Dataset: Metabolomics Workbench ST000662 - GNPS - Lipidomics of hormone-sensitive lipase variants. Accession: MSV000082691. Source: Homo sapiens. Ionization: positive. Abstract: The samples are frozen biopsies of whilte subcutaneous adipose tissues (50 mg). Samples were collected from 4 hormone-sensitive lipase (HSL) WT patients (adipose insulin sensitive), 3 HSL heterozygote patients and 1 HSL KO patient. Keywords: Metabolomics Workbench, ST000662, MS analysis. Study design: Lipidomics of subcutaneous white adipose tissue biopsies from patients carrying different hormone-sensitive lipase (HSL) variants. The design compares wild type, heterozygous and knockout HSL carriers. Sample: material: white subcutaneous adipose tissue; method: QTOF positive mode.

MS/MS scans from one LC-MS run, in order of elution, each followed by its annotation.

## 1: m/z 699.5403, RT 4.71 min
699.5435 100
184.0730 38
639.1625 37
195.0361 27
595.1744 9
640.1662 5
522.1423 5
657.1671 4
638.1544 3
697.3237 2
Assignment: Level 3: SM 34:3;O2 | C39H75N2O6P | [M+H]+. Only the total of carbons and double bonds is known.

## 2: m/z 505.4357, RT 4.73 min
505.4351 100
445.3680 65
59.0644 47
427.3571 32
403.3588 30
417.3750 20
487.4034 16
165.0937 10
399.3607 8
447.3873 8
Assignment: Unknown.

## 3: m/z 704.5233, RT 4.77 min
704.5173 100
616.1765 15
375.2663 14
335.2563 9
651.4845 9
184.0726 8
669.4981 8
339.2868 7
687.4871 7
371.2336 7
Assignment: [M+H]+ of PC 30:1, C38H74NO8P (rule-based lipid annotation). Sum composition; the individual chains are not resolved.

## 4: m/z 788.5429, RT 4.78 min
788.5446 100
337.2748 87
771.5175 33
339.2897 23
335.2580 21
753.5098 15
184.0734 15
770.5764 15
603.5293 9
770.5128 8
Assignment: Ion C42H79NO10P+, likely [M+NH4]+ of C42H75O10P; structure open. Likely class: Glycerophospholipids.

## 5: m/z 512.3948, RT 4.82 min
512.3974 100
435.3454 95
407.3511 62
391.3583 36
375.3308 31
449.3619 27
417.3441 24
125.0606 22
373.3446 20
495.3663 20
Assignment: Ion formula C29H54NO6+; adduct and structure open.

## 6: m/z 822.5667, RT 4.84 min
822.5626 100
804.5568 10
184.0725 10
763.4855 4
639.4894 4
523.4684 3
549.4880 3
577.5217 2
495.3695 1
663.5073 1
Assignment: Not annotated.

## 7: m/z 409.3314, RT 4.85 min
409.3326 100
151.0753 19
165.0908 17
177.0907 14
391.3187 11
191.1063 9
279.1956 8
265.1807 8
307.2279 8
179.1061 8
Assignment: The ion is best explained as C25H45O4+.

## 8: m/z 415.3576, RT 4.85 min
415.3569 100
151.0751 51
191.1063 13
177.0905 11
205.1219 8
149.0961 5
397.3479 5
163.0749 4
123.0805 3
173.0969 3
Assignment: Ion formula C28H47O2+; adduct and structure open.

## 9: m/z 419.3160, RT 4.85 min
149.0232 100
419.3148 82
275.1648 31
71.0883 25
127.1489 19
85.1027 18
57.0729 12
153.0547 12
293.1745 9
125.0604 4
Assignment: Main product ions: 293.1745 C17H25O4+, 275.1648 C17H23O3+, 153.0547 C8H9O3+, 149.0232 C8H5O3+, 127.1489 C9H19+, 125.0604 C7H9O2+. Ion formula C26H43O4+; adduct and structure open. Likely class: Benzene and substituted derivatives.

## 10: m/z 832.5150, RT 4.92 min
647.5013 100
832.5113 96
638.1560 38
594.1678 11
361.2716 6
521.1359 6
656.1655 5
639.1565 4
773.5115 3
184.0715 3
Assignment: PS 40:8, C46H74NO10P, [M+H]+; phosphatidylserine by its class-specific fragments.

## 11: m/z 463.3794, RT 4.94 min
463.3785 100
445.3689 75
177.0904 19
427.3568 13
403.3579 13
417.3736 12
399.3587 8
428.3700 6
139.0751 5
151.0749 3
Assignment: Fragment formulas: 445.3689 C29H49O3+, 427.3568 C29H47O2+, 177.0904 C11H13O2+. Ion formula C29H51O4+; adduct and structure open.

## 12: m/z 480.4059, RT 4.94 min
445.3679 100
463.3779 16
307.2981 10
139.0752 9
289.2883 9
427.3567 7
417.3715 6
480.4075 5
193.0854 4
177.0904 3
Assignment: Ion formula probably C29H54NO4+.

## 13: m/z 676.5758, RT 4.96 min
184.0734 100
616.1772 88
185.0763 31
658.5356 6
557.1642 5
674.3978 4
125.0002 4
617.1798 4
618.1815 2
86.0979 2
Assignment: Unassigned.

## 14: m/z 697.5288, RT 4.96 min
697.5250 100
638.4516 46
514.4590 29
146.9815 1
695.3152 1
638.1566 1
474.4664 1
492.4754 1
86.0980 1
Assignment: Lipid SM 32:1;O2 (C37H75N2O6P, [M+Na]+); chains and positions are not fixed.

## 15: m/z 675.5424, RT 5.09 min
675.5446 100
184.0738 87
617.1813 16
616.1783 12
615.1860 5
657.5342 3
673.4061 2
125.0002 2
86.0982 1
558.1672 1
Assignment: [M+H]+ of SM 32:1;O2, C37H75N2O6P (rule-based lipid annotation). Only the total of carbons and double bonds is known.

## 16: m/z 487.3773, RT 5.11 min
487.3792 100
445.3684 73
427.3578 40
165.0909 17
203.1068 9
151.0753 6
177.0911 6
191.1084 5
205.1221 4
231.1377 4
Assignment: Fragments: 445.3684 C29H49O3+, 427.3578 C29H47O2+, 203.1068 C13H15O2+, 165.0909 C10H13O2+. Ion formula C31H51O4+; adduct and structure open. Likely class: Prenol lipids.

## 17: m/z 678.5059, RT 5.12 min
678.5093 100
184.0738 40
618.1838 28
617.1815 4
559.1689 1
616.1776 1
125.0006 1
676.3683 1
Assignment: PC 28:0, C36H72NO8P, [M+H]+; phosphatidylcholine by its class-specific fragments. Only the total of carbons and double bonds is known.

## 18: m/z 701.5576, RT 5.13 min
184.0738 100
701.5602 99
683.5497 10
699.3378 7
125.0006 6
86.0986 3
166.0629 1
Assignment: [M+H]+ of SM 34:2;O2, C39H77N2O6P (rule-based lipid annotation). Only the total of carbons and double bonds is known.

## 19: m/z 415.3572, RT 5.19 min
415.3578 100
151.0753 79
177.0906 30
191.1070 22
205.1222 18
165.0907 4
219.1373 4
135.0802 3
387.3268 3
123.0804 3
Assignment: Peaks explained: 191.1070 C12H15O2+, 177.0906 C11H13O2+, 151.0753 C9H11O2+. Ion formula C28H47O2+; adduct and structure open.
Ranked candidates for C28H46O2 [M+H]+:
- CC(C)=CCCC(C)CCCC(C)CCCC1(C)CCc2cc(O)c(C)c(C)c2O1: 0.08
- CC(C)=CCCC(C)CCCC(C)CCCC1(C)CCc2c(C)c(O)cc(C)c2O1: 0.07
- not listed: 0.85

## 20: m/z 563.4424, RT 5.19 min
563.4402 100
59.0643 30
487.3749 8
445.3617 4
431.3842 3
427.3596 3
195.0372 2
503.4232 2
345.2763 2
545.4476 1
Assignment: Not annotated.

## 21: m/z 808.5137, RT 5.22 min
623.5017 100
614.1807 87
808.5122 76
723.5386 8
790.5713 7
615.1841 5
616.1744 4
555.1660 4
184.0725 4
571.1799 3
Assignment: Level 3: PS 38:6 | C44H74NO10P | [M+H]+.

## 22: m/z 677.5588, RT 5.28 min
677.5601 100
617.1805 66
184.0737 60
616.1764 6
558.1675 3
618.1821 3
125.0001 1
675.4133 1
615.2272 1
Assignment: Level 3: SM 32:0;O2 | C37H77N2O6P | [M+H]+. Only the total of carbons and double bonds is known.

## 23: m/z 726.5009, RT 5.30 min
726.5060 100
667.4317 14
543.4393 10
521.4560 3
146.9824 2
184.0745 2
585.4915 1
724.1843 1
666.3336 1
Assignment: Lipid PC 30:1 (C38H74NO8P, [M+Na]+); chains and positions are not fixed.

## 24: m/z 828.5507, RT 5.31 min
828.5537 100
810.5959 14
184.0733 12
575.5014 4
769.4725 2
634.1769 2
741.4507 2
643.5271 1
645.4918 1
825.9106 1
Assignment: Fragment formulas: 741.4507 C43H66O8P+, 575.5014 C37H67O4+, 184.0733 C5H15NO4P+. PC 40:9, C48H78NO8P, [M+H]+; phosphatidylcholine by its class-specific fragments. Only the total of carbons and double bonds is known.

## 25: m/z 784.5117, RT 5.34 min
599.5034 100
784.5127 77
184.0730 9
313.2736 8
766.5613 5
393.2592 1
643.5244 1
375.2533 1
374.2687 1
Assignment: Fragments are those of a phosphatidylserine. Mass fits PS 36:4, C42H74NO10P, as [M+H]+. Only the total of carbons and double bonds is known.

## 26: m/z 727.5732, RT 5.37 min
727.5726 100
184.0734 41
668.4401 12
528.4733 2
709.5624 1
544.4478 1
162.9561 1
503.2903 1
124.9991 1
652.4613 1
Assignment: SM 36:3;O2, C41H79N2O6P, [M+H]+; sphingomyelin by its class-specific fragments. Sum composition; the individual chains are not resolved.

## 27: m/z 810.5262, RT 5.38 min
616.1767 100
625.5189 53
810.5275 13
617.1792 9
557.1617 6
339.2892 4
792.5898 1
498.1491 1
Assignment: Level 3: PS 38:5 | C44H76NO10P | [M+H]+. Sum composition; the individual chains are not resolved.

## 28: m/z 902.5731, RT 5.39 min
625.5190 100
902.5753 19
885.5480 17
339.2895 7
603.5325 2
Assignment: Ion C47H85NO13P+, likely [M+NH4]+ of C47H81O13P; structure open. Likely class: Glycerophospholipids.

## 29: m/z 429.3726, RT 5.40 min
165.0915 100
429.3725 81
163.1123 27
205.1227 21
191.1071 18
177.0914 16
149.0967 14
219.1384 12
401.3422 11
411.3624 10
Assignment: Ion formula C29H49O2+; adduct and structure open. Likely class: Prenol lipids.

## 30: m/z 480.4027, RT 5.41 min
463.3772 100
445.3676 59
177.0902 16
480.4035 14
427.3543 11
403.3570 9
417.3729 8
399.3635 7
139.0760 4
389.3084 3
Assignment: Ion C29H54NO4+, likely [M+NH4]+ of C29H50O4; structure open.
Ranked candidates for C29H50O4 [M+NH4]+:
- CC1=C(CCC(C)(O)CCCC(C)CCCC(C)CCCC(C)C)C(=O)C2(C)OC2(C)C1=O: 0.16
- Alpha-Tocospiro A, CC(=O)C1(O)C(C)=C(C)C(=O)C12CCC(C)(CCCC(C)CCCC(C)CCCC(C)C)O2: 0.15
- CC1=C(C)C(=O)C2(CCC(C)(O)CCCC(C)CCCC(C)CCCC(C)C)OC2(C)C1=O: 0.10
- CC1=C2CCC(C)(CCCC(C)CCCC(C)CCCC(C)C)OC23OC3(C)C(C)(O)C1=O: 0.07
- CC(=O)C12OC(C)(CCCC(C)CCCC(C)CCCC(C)C)CCC1(O)C(=O)C(C)=C2C: 0.05
- not listed: 0.47

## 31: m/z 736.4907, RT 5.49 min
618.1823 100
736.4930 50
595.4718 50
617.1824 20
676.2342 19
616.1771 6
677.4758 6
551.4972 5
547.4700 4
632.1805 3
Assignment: Level 3: PE 36:6 | C41H70NO8P | [M+H]+. Only the total of carbons and double bonds is known.

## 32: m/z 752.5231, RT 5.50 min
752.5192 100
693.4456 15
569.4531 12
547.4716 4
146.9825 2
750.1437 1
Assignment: Ion C40H76NNaO8P+, likely [M+Na]+ of C40H76NO8P; structure open. Likely class: Glycerophospholipids.

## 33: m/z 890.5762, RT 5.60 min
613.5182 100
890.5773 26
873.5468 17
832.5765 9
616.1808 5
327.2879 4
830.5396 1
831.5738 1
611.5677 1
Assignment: phosphatidylinositol; PI 37:4; C46H81O13P; [M+NH4]+. Sum composition; the individual chains are not resolved.

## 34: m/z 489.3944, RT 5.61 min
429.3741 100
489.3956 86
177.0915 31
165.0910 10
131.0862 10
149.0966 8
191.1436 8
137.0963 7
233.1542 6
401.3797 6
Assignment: Ion formula C31H53O4+; adduct and structure open.

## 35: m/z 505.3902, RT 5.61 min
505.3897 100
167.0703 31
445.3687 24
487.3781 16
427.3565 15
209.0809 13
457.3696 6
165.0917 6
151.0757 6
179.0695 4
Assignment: Fragment formulas: 487.3781 C31H51O4+, 445.3687 C29H49O3+, 427.3565 C29H47O2+, 167.0703 C9H11O3+. Formula only (level 4): ion C31H53O5+; adduct uncertain.

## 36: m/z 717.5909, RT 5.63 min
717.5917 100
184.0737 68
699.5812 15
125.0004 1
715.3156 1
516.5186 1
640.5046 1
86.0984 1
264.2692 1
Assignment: Assigned ions: 699.5812 C40H80N2O5P+, 184.0737 C5H15NO4P+. Fragments are those of a sphingomyelin. Mass fits SM 35:1;O2, C40H81N2O6P, as [M+H]+. Sum composition; the individual chains are not resolved.

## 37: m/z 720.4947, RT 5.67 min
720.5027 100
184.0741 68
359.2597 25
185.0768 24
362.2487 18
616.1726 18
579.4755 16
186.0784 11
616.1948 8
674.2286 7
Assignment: Ion formula C41H71NO7P+; adduct and structure open. Likely class: Glycerophospholipids.

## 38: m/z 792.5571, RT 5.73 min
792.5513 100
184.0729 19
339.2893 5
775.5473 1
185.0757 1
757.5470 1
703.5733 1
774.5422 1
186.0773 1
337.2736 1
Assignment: Peaks explained: 774.5422 C45H77NO7P+, 339.2893 C21H39O3+, 184.0729 C5H15NO4P+. Ion formula C45H79NO8P+; adduct and structure open. Likely class: Glycerophospholipids.
